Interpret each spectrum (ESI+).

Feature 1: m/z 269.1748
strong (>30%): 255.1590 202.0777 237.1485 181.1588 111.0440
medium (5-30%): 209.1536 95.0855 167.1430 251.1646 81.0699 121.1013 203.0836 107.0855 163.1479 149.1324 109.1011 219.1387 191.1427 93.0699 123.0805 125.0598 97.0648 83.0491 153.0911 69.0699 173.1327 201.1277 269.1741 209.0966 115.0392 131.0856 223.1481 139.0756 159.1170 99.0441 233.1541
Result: The ion is C15H25O4+. Elutes at 486 s.
Peak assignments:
  69.0699: C5H9+
  81.0699: C6H9+
  83.0491: C5H7O+
  93.0699: C7H9+
  95.0855: C7H11+
  97.0648: C6H9O+
  99.0441: C5H7O2+
  107.0855: C8H11+
  109.1011: C8H13+
  111.0440: C6H7O2+
  115.0392: C5H7O3+
  125.0598: C7H9O2+
  131.0856: C10H11+
  139.0756: C8H11O2+
  149.1324: C11H17+
  153.0911: C9H13O2+
  159.1170: C12H15+
  163.1479: C12H19+
  167.1430: C11H19O+
  173.1327: C13H17+ loss of C2H8O4
  181.1588: C12H21O+ loss of C3H4O3
  191.1427: C13H19O+ loss of C2H6O3
  201.1277: C14H17O+ loss of CH8O3
  209.1536: C13H21O2+ loss of C2H4O2
  219.1387: C14H19O2+ loss of CH6O2
  233.1541: C15H21O2+ loss of 2 H2O
  237.1485: C14H21O3+ loss of CH4O
  251.1646: C15H23O3+ loss of H2O
  255.1590: C14H23O4+ loss of CH2
  269.1741: C15H25O4+ precursor

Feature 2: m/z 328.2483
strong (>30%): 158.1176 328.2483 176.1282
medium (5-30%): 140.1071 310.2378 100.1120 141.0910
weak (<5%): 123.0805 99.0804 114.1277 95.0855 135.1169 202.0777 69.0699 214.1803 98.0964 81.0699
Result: [M+H]+ of C18H33NO4; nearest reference CC(C)CC1NC(=O)CCCCCCCC(C)OC(=O)CC1O, or a close isomer. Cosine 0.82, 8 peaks. Elutes at 487 s.
Peak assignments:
  135.1169: C10H15+
  140.1071: C8H14NO+
  158.1176: C8H16NO2+
  176.1282: C8H18NO3+
  310.2378: C18H32NO3+ loss of H2O
  328.2483: C18H34NO4+ precursor

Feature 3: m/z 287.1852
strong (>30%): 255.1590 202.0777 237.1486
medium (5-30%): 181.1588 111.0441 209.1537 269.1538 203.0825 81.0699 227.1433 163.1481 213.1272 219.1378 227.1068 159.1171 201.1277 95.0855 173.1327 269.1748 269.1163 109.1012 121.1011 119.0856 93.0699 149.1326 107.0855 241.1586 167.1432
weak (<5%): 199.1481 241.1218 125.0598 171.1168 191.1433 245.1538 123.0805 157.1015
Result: Likely formula C15H26O5 ([M+H]+, ion C15H27O5+). Elutes at 486 s.
Possible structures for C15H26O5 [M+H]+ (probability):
  COC(=O)CCC(=O)CCCCCCCCCC(=O)O (in silico) 0.06
  4-oxopentadecanedioic acid, O=C(O)CCCCCCCCCCC(=O)CCC(=O)O 0.04
  none of these 0.90
Peak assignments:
  81.0699: C6H9+
  93.0699: C7H9+
  95.0855: C7H11+
  107.0855: C8H11+
  109.1012: C8H13+
  111.0441: C6H7O2+
  119.0856: C9H11+
  125.0598: C7H9O2+
  149.1326: C11H17+
  157.1015: C12H13+
  159.1171: C12H15+
  163.1481: C12H19+
  167.1432: C11H19O+
  171.1168: C13H15+
  173.1327: C13H17+
  181.1588: C12H21O+
  191.1433: C13H19O+ loss of C2H8O4
  201.1277: C14H17O+ loss of CH10O4
  209.1537: C13H21O2+ loss of C2H6O3
  219.1378: C14H19O2+ loss of CH8O3
  237.1486: C14H21O3+ loss of CH6O2
  255.1590: C14H23O4+ loss of CH4O
  269.1748: C15H25O4+ loss of H2O

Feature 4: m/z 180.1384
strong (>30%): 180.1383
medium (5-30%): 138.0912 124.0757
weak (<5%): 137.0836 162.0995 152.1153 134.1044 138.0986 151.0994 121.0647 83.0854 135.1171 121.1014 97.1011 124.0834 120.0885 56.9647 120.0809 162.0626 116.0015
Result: The ion is C11H18NO+. Elutes at 488 s.
Peak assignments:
  83.0854: C6H11+ loss of C5H7NO
  97.1011: C7H13+ loss of C4H5NO
  120.0809: C8H10N+ loss of C3H8O
  121.0647: C8H9O+ loss of C3H9N
  124.0757: C7H10NO+ loss of C4H8
  135.1171: C10H15+ loss of CH3NO
  137.0836: C8H11NO+•
  138.0912: C8H12NO+ loss of C3H6
  151.0994: C9H13NO+•
  180.1383: C11H18NO+ precursor

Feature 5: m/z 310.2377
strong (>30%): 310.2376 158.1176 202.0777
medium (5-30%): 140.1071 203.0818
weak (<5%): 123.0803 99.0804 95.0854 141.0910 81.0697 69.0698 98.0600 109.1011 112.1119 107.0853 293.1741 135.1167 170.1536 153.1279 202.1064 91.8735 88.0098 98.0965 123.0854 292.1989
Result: The ion is C18H32NO3+. Elutes at 490 s.
Peak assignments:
  69.0698: C5H9+
  81.0697: C6H9+
  95.0854: C7H11+
  98.0600: C5H8NO+
  99.0804: C6H11O+
  109.1011: C8H13+
  140.1071: C8H14NO+
  141.0910: C8H13O2+
  158.1176: C8H16NO2+
  310.2376: C18H32NO3+ precursor

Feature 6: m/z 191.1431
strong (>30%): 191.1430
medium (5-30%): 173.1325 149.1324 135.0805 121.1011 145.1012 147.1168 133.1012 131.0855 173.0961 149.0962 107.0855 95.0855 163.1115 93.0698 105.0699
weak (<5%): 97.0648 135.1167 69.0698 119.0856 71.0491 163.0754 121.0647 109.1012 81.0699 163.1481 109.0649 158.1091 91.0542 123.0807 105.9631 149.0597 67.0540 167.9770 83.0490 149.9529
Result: Level 3: related to the [M+H-2H2O]+ ion of Dihydrojasmonic Acid, CCCCCC1C(=O)CCC1CC(=O)O, with +CH2 (+14.0157 Da). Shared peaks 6, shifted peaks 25. Ion formula C13H19O+. Suggests one more CH2 (methylated form or homolog). The scaffold is a hypothesis. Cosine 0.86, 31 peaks. Elutes at 492 s.
Peak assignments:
  67.0540: C5H7+
  69.0698: C5H9+
  71.0491: C4H7O+
  81.0699: C6H9+
  83.0490: C5H7O+
  91.0542: C7H7+
  93.0698: C7H9+ loss of C6H10O
  95.0855: C7H11+ loss of C6H8O
  97.0648: C6H9O+ loss of C7H10
  105.0699: C8H9+ loss of C5H10O
  107.0855: C8H11+ loss of C5H8O
  109.0649: C7H9O+ loss of C6H10
  109.1012: C8H13+ loss of C5H6O
  119.0856: C9H11+ loss of C4H8O
  121.0647: C8H9O+ loss of C5H10
  131.0855: C10H11+ loss of C3H8O
  133.1012: C10H13+ loss of C3H6O
  135.0805: C9H11O+ loss of C4H8
  135.1167: C10H15+ loss of C3H4O
  145.1012: C11H13+ loss of C2H6O
  147.1168: C11H15+ loss of C2H4O
  149.0962: C10H13O+ loss of C3H6
  149.1324: C11H17+ loss of C2H2O
  163.1115: C11H15O+ loss of C2H4
  163.1481: C12H19+ loss of CO
  173.1325: C13H17+ loss of H2O
  191.1430: C13H19O+ precursor

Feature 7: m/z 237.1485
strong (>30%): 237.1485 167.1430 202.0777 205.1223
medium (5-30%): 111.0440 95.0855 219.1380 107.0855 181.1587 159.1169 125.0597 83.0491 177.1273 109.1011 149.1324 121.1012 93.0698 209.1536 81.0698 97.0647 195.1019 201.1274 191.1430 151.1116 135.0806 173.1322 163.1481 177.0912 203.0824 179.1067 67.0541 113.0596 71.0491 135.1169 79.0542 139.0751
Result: The ion is C14H21O3+. Co-elutes with scan 1, which gives this ion as a fragment: possibly formed in the source. Elutes at 485 s.
Peak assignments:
  67.0541: C5H7+
  71.0491: C4H7O+
  79.0542: C6H7+
  81.0698: C6H9+
  83.0491: C5H7O+
  93.0698: C7H9+
  95.0855: C7H11+
  97.0647: C6H9O+
  107.0855: C8H11+
  109.1011: C8H13+
  111.0440: C6H7O2+
  113.0596: C6H9O2+
  125.0597: C7H9O2+
  135.0806: C9H11O+
  135.1169: C10H15+
  139.0751: C8H11O2+ loss of C6H10O
  149.1324: C11H17+ loss of C3H4O3
  151.1116: C10H15O+ loss of C4H6O2
  159.1169: C12H15+ loss of C2H6O3
  163.1481: C12H19+ loss of C2H2O3
  167.1430: C11H19O+ loss of C3H2O2
  173.1322: C13H17+ loss of CH2O2 + H2O
  177.0912: C11H13O2+ loss of C3H8O
  177.1273: C12H17O+ loss of C2H4O2
  179.1067: C11H15O2+ loss of C3H6O
  181.1587: C12H21O+ loss of C2O2
  191.1430: C13H19O+ loss of CH2O2
  195.1019: C11H15O3+ loss of C3H6
  201.1274: C14H17O+ loss of 2 H2O
  205.1223: C13H17O2+ loss of CH4O
  209.1536: C13H21O2+ loss of CO
  219.1380: C14H19O2+ loss of H2O
  237.1485: C14H21O3+ precursor

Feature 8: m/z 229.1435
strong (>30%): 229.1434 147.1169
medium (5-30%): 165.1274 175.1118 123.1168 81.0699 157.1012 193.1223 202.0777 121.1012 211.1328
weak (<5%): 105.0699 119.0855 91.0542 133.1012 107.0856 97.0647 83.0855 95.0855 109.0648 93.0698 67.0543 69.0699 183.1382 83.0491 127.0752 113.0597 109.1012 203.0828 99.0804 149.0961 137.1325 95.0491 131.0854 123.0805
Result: C12H20O4, [M+H]+: FA 12:2;O2 or an isomer (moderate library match). Only the carbons, unsaturation and extra oxygens of the chain are known. Class: fatty acid. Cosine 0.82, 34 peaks. Elutes at 493 s.
Peak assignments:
  67.0543: C5H7+
  69.0699: C5H9+
  81.0699: C6H9+
  83.0491: C5H7O+
  83.0855: C6H11+
  91.0542: C7H7+
  93.0698: C7H9+
  95.0491: C6H7O+
  95.0855: C7H11+
  97.0647: C6H9O+
  99.0804: C6H11O+
  105.0699: C8H9+
  107.0856: C8H11+
  109.0648: C7H9O+
  109.1012: C8H13+
  113.0597: C6H9O2+
  119.0855: C9H11+
  123.1168: C9H15+
  127.0752: C7H11O2+
  133.1012: C10H13+ loss of C2H8O4
  137.1325: C10H17+ loss of C2H4O4
  147.1169: C11H15+ loss of CH6O4
  157.1012: C12H13+ loss of H8O4
  165.1274: C11H17O+ loss of CH2O2 + H2O
  175.1118: C12H15O+ loss of 3 H2O
  183.1382: C11H19O2+ loss of CH2O2
  193.1223: C12H17O2+ loss of 2 H2O
  229.1434: C12H21O4+ precursor

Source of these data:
Listed for the study as a whole: Synechococcus, environmental samples
Mass spectrometer: Orbitrap Exploris 480
Study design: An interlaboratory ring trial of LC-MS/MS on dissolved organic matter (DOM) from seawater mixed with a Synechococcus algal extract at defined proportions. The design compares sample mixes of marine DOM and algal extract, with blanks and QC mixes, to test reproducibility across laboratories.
This injection: method: Pos mode, MS2, Orbitrap Exploris 480, C18; material: DOM extract with high algal extract (45 ug)
Study: DOM Interlab Ring Trial LCMS - Lab 26
